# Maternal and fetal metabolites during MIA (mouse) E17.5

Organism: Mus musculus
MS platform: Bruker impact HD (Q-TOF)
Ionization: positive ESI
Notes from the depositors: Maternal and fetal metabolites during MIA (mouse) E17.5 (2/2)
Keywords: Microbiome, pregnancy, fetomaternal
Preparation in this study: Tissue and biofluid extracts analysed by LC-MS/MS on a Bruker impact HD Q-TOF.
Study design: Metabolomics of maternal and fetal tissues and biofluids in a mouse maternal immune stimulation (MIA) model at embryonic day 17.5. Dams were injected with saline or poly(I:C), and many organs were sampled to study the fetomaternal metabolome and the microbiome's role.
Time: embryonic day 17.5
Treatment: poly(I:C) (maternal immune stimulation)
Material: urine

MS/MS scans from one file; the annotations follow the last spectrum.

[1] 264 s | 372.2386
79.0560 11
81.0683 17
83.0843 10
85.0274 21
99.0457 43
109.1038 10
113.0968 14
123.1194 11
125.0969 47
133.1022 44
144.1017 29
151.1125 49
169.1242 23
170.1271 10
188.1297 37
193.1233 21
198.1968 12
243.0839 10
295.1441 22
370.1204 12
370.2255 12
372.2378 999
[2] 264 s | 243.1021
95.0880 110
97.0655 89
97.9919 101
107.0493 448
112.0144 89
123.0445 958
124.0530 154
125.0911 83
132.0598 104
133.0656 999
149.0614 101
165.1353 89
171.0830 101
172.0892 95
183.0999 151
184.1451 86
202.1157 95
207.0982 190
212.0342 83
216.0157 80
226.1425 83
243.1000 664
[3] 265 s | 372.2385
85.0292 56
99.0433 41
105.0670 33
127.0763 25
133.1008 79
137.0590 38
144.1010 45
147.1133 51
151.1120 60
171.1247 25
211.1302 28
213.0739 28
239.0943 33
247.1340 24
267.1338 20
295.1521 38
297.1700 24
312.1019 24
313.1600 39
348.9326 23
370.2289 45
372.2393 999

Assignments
1 (372.2386): CAR 12:2;O2, C19H33NO6, [M+H]+; acylcarnitine by its class-specific fragments.
Peaks: 372.2378 precursor; 193.1233 C12H17O2+; 188.1297 C9H18NO3+; 151.1125 C10H15O+; 144.1017 C7H14NO2+; 133.1022 C10H13+; 125.0969 C8H13O+; 113.0968 C7H13O+; 85.0274 C4H5O2+; 83.0843 C6H11+
2 (243.1021): Composition C15H15O3+; not identified further. May be an in-source fragment. Estimated probability 1.00.
Peaks: 243.1000 precursor; 133.0656 C9H9O+; 123.0445 C7H7O2+; 107.0493 C7H7O+; 97.0655 C6H9O+
3 (372.2385): CAR 12:2;O2, C19H33NO6, [M+H]+; acylcarnitine by its class-specific fragments.
Peaks: 372.2393 precursor; 297.1700 C16H25O5+ (loss of C3H9NO); 295.1521 C16H23O5+ (loss of C3H11NO); 151.1120 C10H15O+; 144.1010 C7H14NO2+; 137.0590 C8H9O2+; 133.1008 C10H13+; 127.0763 C7H11O2+; 99.0433 C5H7O2+; 85.0292 C4H5O2+
